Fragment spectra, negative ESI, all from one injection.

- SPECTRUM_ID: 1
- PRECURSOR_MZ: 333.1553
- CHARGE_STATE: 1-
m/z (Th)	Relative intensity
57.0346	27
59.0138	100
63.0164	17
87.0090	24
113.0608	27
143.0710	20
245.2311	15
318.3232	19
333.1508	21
Ion formula C15H25O8-; adduct and structure open. Eluted at 0.9 min. Collision energy 30.
Assigned peaks: 57.0346 = C3H5O-; 59.0138 = C2H3O2-; 87.0090 = C3H3O3-; 113.0608 = C6H9O2-; 143.0710 = C7H11O3- loss of C8H14O5

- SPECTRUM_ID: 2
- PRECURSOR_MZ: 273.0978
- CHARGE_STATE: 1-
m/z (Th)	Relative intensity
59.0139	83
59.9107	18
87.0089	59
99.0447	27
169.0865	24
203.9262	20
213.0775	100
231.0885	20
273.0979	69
Ion formula C12H17O7-; adduct and structure open. Eluted at 1.0 min. Collision energy 30.
Assigned peaks: 59.0139 = C2H3O2-; 87.0089 = C3H3O3- loss of C9H14O4; 99.0447 = C5H7O2- loss of C7H10O5; 169.0865 = C9H13O3- loss of C3H4O4; 213.0775 = C10H13O5- loss of C2H4O2; 273.0979 = C12H17O7- (precursor)

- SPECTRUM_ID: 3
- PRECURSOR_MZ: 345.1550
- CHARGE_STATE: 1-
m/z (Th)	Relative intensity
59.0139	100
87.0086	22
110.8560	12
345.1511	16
Ion formula C16H25O8-; adduct and structure open. Eluted at 1.0 min. Collision energy 30.
Assigned peaks: 59.0139 = C2H3O2-; 87.0086 = C3H3O3-

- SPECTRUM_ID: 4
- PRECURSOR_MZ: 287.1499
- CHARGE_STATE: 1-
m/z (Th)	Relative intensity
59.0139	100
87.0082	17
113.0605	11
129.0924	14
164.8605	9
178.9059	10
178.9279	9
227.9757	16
Ion formula C14H23O6-; adduct and structure open. Eluted at 1.0 min. Collision energy 30.
Assigned peaks: 59.0139 = C2H3O2-; 87.0082 = C3H3O3-; 113.0605 = C6H9O2- loss of C8H14O4; 129.0924 = C7H13O2- loss of C7H10O4

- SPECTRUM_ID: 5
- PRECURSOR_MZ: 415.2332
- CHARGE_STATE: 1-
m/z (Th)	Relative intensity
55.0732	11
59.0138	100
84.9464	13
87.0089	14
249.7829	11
Ion formula C21H35O8-; adduct and structure open. Eluted at 1.0 min. Collision energy 30.
Assigned peaks: 59.0138 = C2H3O2-; 87.0089 = C3H3O3-

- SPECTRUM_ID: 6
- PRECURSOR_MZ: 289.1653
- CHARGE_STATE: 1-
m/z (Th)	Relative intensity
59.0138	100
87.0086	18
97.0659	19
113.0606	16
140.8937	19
Ion formula C14H25O6-; adduct and structure open. Eluted at 1.0 min. Collision energy 30.
Assigned peaks: 59.0138 = C2H3O2-; 87.0086 = C3H3O3-; 97.0659 = C6H9O- loss of C8H16O5; 113.0606 = C6H9O2- loss of C8H16O4

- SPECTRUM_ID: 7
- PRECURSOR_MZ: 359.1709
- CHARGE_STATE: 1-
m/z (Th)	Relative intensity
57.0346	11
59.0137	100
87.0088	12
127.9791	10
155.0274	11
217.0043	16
Ion formula C17H27O8-; adduct and structure open. Eluted at 1.0 min. Collision energy 30.
Assigned peaks: 57.0346 = C3H5O-; 59.0137 = C2H3O2-; 87.0088 = C3H3O3-

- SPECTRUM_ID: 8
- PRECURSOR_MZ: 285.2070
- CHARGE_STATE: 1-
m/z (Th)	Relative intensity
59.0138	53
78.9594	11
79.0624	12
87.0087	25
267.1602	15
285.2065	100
Ion formula C16H29O4-; adduct and structure open. Eluted at 1.0 min. Collision energy 30.
Assigned peaks: 59.0138 = C2H3O2-; 87.0087 = C3H3O3- loss of C13H26O; 285.2065 = C16H29O4- (precursor)

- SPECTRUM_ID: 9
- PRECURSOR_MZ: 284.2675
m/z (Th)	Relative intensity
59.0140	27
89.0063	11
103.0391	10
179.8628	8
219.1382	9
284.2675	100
Unknown. Eluted at 1.0 min. Collision energy 30.

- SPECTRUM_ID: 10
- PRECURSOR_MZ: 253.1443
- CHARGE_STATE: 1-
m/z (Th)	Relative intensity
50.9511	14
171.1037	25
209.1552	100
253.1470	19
Ion formula C14H21O4-; adduct and structure open. Eluted at 1.0 min. Collision energy 30.
Assigned peaks: 209.1552 = C13H21O2- loss of CO2; 253.1470 = C14H21O4- (precursor)

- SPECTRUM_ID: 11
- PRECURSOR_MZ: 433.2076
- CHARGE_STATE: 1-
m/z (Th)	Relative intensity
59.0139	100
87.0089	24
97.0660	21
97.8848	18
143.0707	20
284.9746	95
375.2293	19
Ion formula C20H33O10-; adduct and structure open. Another ion of the same compound would help confirm this. Eluted at 1.0 min. Collision energy 30.
Assigned peaks: 59.0139 = C2H3O2-; 87.0089 = C3H3O3-; 97.0660 = C6H9O-; 143.0707 = C7H11O3-

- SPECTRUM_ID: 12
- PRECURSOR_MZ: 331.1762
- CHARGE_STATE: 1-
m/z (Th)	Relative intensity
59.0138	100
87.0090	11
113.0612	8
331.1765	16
Ion formula C16H27O7-; adduct and structure open. Eluted at 1.0 min. Collision energy 30.
Assigned peaks: 59.0138 = C2H3O2-; 87.0090 = C3H3O3-; 113.0612 = C6H9O2-; 331.1765 = C16H27O7- (precursor)

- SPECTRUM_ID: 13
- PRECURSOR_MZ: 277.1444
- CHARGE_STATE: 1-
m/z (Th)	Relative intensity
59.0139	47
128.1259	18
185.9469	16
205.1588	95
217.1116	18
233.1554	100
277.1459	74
Ion C16H21O4-, likely [M-H]- of C16H22O4; structure open. Eluted at 1.0 min. Collision energy 30.
Candidates for C16H22O4 [M-H]-, with the chance of each: CC1(C)CCCC2(C)C3C(=CCC12)C(=O)OC3OC=O 0.12; Octyl hydrogen phthalate, CCCCCCCCOC(=O)c1ccccc1C(=O)O 0.03; CC1=C(C(=O)C(=O)O)C(C)(C=O)CC2CC(C)(C)CC12 0.03; something else 0.82
Assigned peaks: 59.0139 = C2H3O2-; 205.1588 = C14H21O- loss of C2O3; 233.1554 = C15H21O2- loss of CO2; 277.1459 = C16H21O4- (precursor)

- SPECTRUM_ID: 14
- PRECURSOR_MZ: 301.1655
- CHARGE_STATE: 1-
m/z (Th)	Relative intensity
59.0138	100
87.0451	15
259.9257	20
Ion formula C15H25O6-; adduct and structure open. Eluted at 1.0 min. Collision energy 30.
Assigned peaks: 59.0138 = C2H3O2-; 87.0451 = C4H7O2-

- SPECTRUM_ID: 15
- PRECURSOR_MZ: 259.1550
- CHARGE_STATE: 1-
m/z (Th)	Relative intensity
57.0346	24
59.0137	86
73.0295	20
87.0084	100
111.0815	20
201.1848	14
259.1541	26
Ion formula C13H23O5-; adduct and structure open. Eluted at 1.0 min. Collision energy 30.
Assigned peaks: 57.0346 = C3H5O-; 59.0137 = C2H3O2-; 73.0295 = C3H5O2- loss of C10H18O3; 87.0084 = C3H3O3- loss of C10H20O2; 111.0815 = C7H11O- loss of C6H12O4; 259.1541 = C13H23O5- (precursor)

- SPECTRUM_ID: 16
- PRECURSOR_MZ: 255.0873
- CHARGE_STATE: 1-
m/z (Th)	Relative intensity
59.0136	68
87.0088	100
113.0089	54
Ion formula C12H15O6-; adduct and structure open. Eluted at 1.0 min. Collision energy 30.
Assigned peaks: 59.0136 = C2H3O2- loss of C10H12O4; 87.0088 = C3H3O3- loss of C9H12O3; 113.0089 = CH5O6- loss of C11H10

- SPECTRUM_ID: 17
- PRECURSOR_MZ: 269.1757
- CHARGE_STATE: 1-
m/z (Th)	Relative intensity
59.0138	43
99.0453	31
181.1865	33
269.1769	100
Ion formula C15H25O4-; adduct and structure open. Eluted at 1.0 min. Collision energy 30.
Assigned peaks: 59.0138 = C2H3O2-; 99.0453 = C5H7O2- loss of C10H18O2; 269.1769 = C15H25O4- (precursor)

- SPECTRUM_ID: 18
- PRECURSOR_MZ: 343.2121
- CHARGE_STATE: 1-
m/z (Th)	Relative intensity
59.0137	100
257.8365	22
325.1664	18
Ion formula C18H31O6-; adduct and structure open. Eluted at 1.0 min. Collision energy 30.
Assigned peaks: 59.0137 = C2H3O2-

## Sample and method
Organism: Caenorhabditis elegans
Acquired on: Thermo Orbitrap ID-X Tribrid
Sample: material: whole worms (day 1 adults); genotype: wild type; time: day 1 adult; medium: NGM plates with OP50, 51 mM NaCl; method: negative mode lipidomics, C18; sample source: C.Elegans tissue
Dataset: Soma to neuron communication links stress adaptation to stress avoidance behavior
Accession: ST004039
